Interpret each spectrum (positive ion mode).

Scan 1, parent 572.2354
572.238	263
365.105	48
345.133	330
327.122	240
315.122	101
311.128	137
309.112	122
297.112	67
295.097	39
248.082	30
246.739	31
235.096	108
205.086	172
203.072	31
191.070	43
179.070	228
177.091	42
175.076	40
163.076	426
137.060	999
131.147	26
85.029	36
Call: C26H38NO13+; most likely C26H34O13 as [M+NH4]+. No structure assigned. Retention 228 s.
Peak assignments: m/z 572.238 C26H38NO13+ precursor | m/z 345.133 C19H21O6+ | m/z 315.122 C18H19O5+ | m/z 311.128 C19H19O4+ | m/z 309.112 C19H17O4+ | m/z 297.112 C18H17O4+ | m/z 235.096 C13H15O4+ | m/z 205.086 C12H13O3+ | m/z 191.070 C11H11O3+ | m/z 179.070 C10H11O3+ | m/z 177.091 C11H13O2+ | m/z 175.076 C11H11O2+ | m/z 163.076 C10H11O2+ | m/z 137.060 C8H9O2+

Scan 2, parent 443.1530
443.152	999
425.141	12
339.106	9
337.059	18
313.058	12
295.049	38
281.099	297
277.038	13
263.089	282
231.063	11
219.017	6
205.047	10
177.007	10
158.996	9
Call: C18H28NaO11+; most likely C18H28O11 as [M+Na]+. No structure assigned. Retention 213 s.
Peak assignments: m/z 443.152 C18H28NaO11+ precursor | m/z 425.141 C18H26NaO10+ (loss of H2O) | m/z 281.099 C12H18NaO6+ | m/z 263.089 C12H16NaO5+
Possible structures for C18H28O11 [M+Na]+ (probability): COC(=O)C1=COC(OC2OC(CO)C(O)C(O)C2O)C2C(C)(O)CC(O)C12C (in silico), p=9% | COC(=O)C1=C2CC(O)C(C)C2C(OC2OC(CO)C(O)C(O)C2O)OC1OC, p=4% | something else, p=87%

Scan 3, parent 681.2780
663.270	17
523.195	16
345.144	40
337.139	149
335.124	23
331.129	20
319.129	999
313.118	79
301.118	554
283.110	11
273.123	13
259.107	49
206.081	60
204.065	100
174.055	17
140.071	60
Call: Unknown. Retention 250 s.

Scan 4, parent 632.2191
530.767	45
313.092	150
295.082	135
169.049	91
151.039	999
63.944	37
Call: C27H38NO16+; most likely C27H34O16 as [M+NH4]+. No structure assigned. Retention 224 s.
Peak assignments: m/z 313.092 C14H17O8+ | m/z 295.082 C14H15O7+ | m/z 169.049 C8H9O4+ | m/z 151.039 C8H7O3+

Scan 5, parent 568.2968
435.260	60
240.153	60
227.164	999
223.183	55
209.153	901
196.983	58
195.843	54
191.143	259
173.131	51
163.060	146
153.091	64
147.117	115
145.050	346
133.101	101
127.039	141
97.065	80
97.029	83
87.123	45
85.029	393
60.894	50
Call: C25H46NO13+; most likely C25H42O13 as [M+NH4]+. No structure assigned. Retention 247 s.
Peak assignments: m/z 435.260 C21H39O9+ | m/z 227.164 C13H23O3+ | m/z 209.153 C13H21O2+ | m/z 191.143 C13H19O+ | m/z 163.060 C6H11O5+ | m/z 153.091 C9H13O2+ | m/z 147.117 C11H15+ | m/z 145.050 C6H9O4+ | m/z 133.101 C10H13+ | m/z 127.039 C6H7O3+ | m/z 97.065 C6H9O+ | m/z 97.029 C5H5O2+ | m/z 85.029 C4H5O2+

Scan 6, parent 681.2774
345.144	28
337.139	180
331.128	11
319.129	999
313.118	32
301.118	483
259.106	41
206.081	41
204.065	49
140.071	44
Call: No confident match or formula. Retention 262 s.

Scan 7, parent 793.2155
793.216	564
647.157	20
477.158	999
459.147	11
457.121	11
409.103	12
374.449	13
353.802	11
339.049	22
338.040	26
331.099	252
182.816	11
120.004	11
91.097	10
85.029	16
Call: [M+Na]+ of C34H42O20: Typhaneoside, COc1cc(-c2oc3cc(O)cc(O)c3c(=O)c2OC2OC(COC3OC(C)C(O)C(O)C3O)C(O)C(O)C2OC2OC(C)C(O)C(O)C2O)ccc1O, or an isomer much like it. Retention 259 s.
Peak assignments: m/z 793.216 C34H42NaO20+ precursor | m/z 477.158 C18H30NaO13+ | m/z 331.099 C12H20NaO9+

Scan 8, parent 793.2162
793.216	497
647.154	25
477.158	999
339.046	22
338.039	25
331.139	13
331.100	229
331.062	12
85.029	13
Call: [M+Na]+ of C34H42O20: Typhaneoside, COc1cc(-c2oc3cc(O)cc(O)c3c(=O)c2OC2OC(COC3OC(C)C(O)C(O)C3O)C(O)C(O)C2OC2OC(C)C(O)C(O)C2O)ccc1O, or an isomer much like it. Retention 256 s.
Peak assignments: m/z 793.216 C34H42NaO20+ precursor | m/z 477.158 C18H30NaO13+ | m/z 331.100 C12H20NaO9+

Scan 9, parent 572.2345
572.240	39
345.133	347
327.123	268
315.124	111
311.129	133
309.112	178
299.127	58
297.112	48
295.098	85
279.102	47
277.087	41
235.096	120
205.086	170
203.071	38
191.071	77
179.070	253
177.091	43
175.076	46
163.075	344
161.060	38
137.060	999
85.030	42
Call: C26H38NO13+; most likely C26H34O13 as [M+NH4]+. No structure assigned. Retention 226 s.
Peak assignments: m/z 572.240 C26H38NO13+ precursor | m/z 345.133 C19H21O6+ | m/z 315.124 C18H19O5+ | m/z 311.129 C19H19O4+ | m/z 309.112 C19H17O4+ | m/z 299.127 C18H19O4+ | m/z 297.112 C18H17O4+ | m/z 295.098 C18H15O4+ | m/z 279.102 C18H15O3+ | m/z 277.087 C18H13O3+ | m/z 235.096 C13H15O4+ | m/z 205.086 C12H13O3+ | m/z 191.071 C11H11O3+ | m/z 179.070 C10H11O3+ | m/z 177.091 C11H13O2+ | m/z 175.076 C11H11O2+ | m/z 163.075 C10H11O2+ | m/z 137.060 C8H9O2+

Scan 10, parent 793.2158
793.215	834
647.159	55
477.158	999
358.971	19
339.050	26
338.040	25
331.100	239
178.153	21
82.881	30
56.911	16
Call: [M+Na]+ of C34H42O20: Typhaneoside, COc1cc(-c2oc3cc(O)cc(O)c3c(=O)c2OC2OC(COC3OC(C)C(O)C(O)C3O)C(O)C(O)C2OC2OC(C)C(O)C(O)C2O)ccc1O, or an isomer much like it. Retention 255 s.
Peak assignments: m/z 793.215 C34H42NaO20+ precursor | m/z 647.159 C28H32NaO16+ | m/z 477.158 C18H30NaO13+ | m/z 331.100 C12H20NaO9+

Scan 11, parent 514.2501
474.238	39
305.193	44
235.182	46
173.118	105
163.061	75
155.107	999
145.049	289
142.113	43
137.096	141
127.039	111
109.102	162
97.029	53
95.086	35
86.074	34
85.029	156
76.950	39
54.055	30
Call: C21H40NO13+; most likely C21H36O13 as [M+NH4]+. No structure assigned. Retention 223 s.
Peak assignments: m/z 173.118 C9H17O3+ | m/z 163.061 C6H11O5+ | m/z 155.107 C9H15O2+ | m/z 145.049 C6H9O4+ | m/z 137.096 C9H13O+ | m/z 127.039 C6H7O3+ | m/z 109.102 C8H13+ | m/z 97.029 C5H5O2+ | m/z 85.029 C4H5O2+

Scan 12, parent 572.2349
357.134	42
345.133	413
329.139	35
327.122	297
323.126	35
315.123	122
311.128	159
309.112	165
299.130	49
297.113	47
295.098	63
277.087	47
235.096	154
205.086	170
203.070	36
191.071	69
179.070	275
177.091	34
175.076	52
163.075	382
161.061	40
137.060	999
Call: C26H38NO13+; most likely C26H34O13 as [M+NH4]+. No structure assigned. Retention 226 s.
Peak assignments: m/z 345.133 C19H21O6+ | m/z 315.123 C18H19O5+ | m/z 311.128 C19H19O4+ | m/z 309.112 C19H17O4+ | m/z 297.113 C18H17O4+ | m/z 295.098 C18H15O4+ | m/z 277.087 C18H13O3+ | m/z 235.096 C13H15O4+ | m/z 205.086 C12H13O3+ | m/z 191.071 C11H11O3+ | m/z 179.070 C10H11O3+ | m/z 175.076 C11H11O2+ | m/z 163.075 C10H11O2+ | m/z 161.061 C10H9O2+ | m/z 137.060 C8H9O2+

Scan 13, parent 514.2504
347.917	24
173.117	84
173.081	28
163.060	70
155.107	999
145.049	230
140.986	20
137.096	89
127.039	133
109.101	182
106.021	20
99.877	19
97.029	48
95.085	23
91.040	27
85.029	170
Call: C21H40NO13+; most likely C21H36O13 as [M+NH4]+. No structure assigned. Retention 221 s.
Peak assignments: m/z 173.117 C9H17O3+ | m/z 163.060 C6H11O5+ | m/z 155.107 C9H15O2+ | m/z 145.049 C6H9O4+ | m/z 137.096 C9H13O+ | m/z 127.039 C6H7O3+ | m/z 109.101 C8H13+ | m/z 97.029 C5H5O2+ | m/z 85.029 C4H5O2+

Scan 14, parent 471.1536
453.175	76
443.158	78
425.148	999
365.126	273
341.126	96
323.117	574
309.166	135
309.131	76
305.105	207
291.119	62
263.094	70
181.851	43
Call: No confident match or formula. Retention 238 s.

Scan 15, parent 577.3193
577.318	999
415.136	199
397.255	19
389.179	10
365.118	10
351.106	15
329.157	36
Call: Not annotated. Retention 241 s.

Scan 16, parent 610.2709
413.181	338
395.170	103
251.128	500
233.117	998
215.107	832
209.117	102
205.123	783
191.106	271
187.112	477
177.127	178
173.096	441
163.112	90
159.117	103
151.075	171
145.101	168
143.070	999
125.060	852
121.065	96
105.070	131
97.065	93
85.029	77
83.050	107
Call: C26H44NO15+; most likely C26H40O15 as [M+NH4]+. No structure assigned. Retention 256 s.
Peak assignments: m/z 413.181 C20H29O9+ | m/z 251.128 C14H19O4+ | m/z 233.117 C14H17O3+ | m/z 215.107 C14H15O2+ | m/z 209.117 C12H17O3+ | m/z 205.123 C13H17O2+ | m/z 191.106 C12H15O2+ | m/z 187.112 C13H15O+ | m/z 177.127 C12H17O+ | m/z 173.096 C12H13O+ | m/z 163.112 C11H15O+ | m/z 159.117 C12H15+ | m/z 151.075 C9H11O2+ | m/z 145.101 C11H13+ | m/z 143.070 C7H11O3+ | m/z 125.060 C7H9O2+ | m/z 121.065 C8H9O+ | m/z 105.070 C8H9+ | m/z 97.065 C6H9O+ | m/z 85.029 C4H5O2+ | m/z 83.050 C5H7O+

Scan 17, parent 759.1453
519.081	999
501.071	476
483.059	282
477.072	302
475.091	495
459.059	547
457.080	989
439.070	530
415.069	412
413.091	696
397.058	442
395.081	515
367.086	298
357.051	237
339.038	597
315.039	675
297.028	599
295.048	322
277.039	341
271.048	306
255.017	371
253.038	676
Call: No annotation. Retention 230 s.

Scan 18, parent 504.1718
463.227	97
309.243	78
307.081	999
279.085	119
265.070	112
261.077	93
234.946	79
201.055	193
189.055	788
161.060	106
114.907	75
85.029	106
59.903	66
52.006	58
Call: C21H30NO13+; most likely C21H26O13 as [M+NH4]+. No structure assigned. Retention 236 s.
Peak assignments: m/z 307.081 C15H15O7+ | m/z 279.085 C14H15O6+ | m/z 265.070 C13H13O6+ | m/z 261.077 C14H13O5+ | m/z 201.055 C12H9O3+ | m/z 189.055 C11H9O3+ | m/z 161.060 C10H9O2+ | m/z 85.029 C4H5O2+

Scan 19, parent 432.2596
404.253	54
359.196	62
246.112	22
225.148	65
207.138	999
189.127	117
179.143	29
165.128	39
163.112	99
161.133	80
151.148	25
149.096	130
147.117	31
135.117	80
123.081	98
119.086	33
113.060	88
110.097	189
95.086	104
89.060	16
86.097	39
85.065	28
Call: C21H38NO8+; most likely C21H34O8 as [M+NH4]+. No structure assigned. Retention 236 s.
Peak assignments: m/z 225.148 C13H21O3+ | m/z 207.138 C13H19O2+ | m/z 189.127 C13H17O+ | m/z 163.112 C11H15O+ | m/z 161.133 C12H17+ | m/z 149.096 C10H13O+ | m/z 135.117 C10H15+ | m/z 123.081 C8H11O+ | m/z 113.060 C6H9O2+ | m/z 95.086 C7H11+

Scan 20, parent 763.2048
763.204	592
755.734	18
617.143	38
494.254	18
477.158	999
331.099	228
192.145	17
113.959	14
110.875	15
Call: [M+Na]+ of C33H40O19: Clitorin, CC1OC(OCC2OC(Oc3c(-c4ccc(O)cc4)oc4cc(O)cc(O)c4c3=O)C(OC3OC(C)C(O)C(O)C3O)C(O)C2O)C(O)C(O)C1O, or an isomer much like it. Retention 254 s.
Peak assignments: m/z 763.204 C33H40NaO19+ precursor | m/z 477.158 C18H30NaO13+ | m/z 331.099 C12H20NaO9+
Possible structures for C33H40O19 [M+Na]+ (probability): Clitorin, CC1OC(OCC2OC(Oc3c(-c4ccc(O)cc4)oc4cc(O)cc(O)c4c3=O)C(OC3OC(C)C(O)C(O)C3O)C(O)C2O)C(O)C(O)C1O, p=22% | CC1OC(OCC2OC(Oc3c(-c4ccc(O)cc4)oc4cc(O)cc(O)c4c3=O)C(O)C(OC3OC(C)C(O)C(O)C3O)C2O)C(O)C(O)C1O, p=9% | something else, p=69%

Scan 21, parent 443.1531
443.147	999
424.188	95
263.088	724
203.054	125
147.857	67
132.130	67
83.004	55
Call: Not annotated. Retention 224 s.

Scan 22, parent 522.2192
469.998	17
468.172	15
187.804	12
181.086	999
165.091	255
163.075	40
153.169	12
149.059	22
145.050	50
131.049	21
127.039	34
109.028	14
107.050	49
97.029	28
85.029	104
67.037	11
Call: C22H36NO13+; most likely C22H32O13 as [M+NH4]+. No structure assigned. Retention 219 s.
Peak assignments: m/z 181.086 C10H13O3+ | m/z 165.091 C10H13O2+ | m/z 145.050 C6H9O4+ | m/z 107.050 C7H7O+ | m/z 85.029 C4H5O2+

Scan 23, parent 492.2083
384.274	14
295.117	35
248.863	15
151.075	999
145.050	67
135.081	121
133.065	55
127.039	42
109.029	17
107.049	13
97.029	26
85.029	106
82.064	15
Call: C21H34NO12+; most likely C21H30O12 as [M+NH4]+. No structure assigned. Retention 213 s.
Peak assignments: m/z 151.075 C9H11O2+ | m/z 145.050 C6H9O4+ | m/z 135.081 C9H11O+ | m/z 133.065 C9H9O+ | m/z 127.039 C6H7O3+ | m/z 85.029 C4H5O2+
Possible structures for C21H30O12 [M+NH4]+ (probability): 4-Allyl-o-phenylenebis(beta-D-glucopyranoside), C=CCc1ccc(OC2OC(CO)C(O)C(O)C2O)c(OC2OC(CO)C(O)C(O)C2O)c1, p=21% | something else, p=79%

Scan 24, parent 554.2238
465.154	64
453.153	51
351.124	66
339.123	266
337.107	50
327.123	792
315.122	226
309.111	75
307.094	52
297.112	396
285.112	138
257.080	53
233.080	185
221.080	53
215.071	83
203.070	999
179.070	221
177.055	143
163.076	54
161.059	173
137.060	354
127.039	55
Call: C26H36NO12+; most likely C26H32O12 as [M+NH4]+. No structure assigned. Retention 259 s.
Peak assignments: m/z 465.154 C26H25O8+ (loss of H11NO4) | m/z 453.153 C25H25O8+ | m/z 327.123 C19H19O5+ | m/z 315.122 C18H19O5+ | m/z 297.112 C18H17O4+ | m/z 285.112 C17H17O4+ | m/z 257.080 C15H13O4+ | m/z 233.080 C13H13O4+ | m/z 221.080 C12H13O4+ | m/z 215.071 C13H11O3+ | m/z 203.070 C12H11O3+ | m/z 179.070 C10H11O3+ | m/z 177.055 C10H9O3+ | m/z 163.076 C10H11O2+ | m/z 161.059 C10H9O2+ | m/z 137.060 C8H9O2+ | m/z 127.039 C6H7O3+

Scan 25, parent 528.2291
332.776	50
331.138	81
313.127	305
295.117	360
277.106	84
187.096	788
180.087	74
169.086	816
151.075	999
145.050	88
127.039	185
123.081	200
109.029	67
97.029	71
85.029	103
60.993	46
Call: C21H38NO14+; most likely C21H34O14 as [M+NH4]+. No structure assigned. Retention 236 s.
Peak assignments: m/z 331.138 C15H23O8+ | m/z 277.106 C15H17O5+ | m/z 187.096 C9H15O4+ | m/z 180.087 C6H14NO5+ | m/z 169.086 C9H13O3+ | m/z 151.075 C9H11O2+ | m/z 145.050 C6H9O4+ | m/z 127.039 C6H7O3+ | m/z 123.081 C8H11O+ | m/z 109.029 C6H5O2+ | m/z 97.029 C5H5O2+ | m/z 85.029 C4H5O2+ | m/z 60.993 CHO3+

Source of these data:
Source: Notocactus
Instrument: Orbitrap Fusion
Study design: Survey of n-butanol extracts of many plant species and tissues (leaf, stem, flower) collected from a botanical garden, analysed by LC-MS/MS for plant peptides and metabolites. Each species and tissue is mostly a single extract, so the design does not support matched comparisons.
Material: leaf
Setting: botanical garden, adult live plants
Study: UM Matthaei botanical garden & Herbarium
Tags: Plant peptides
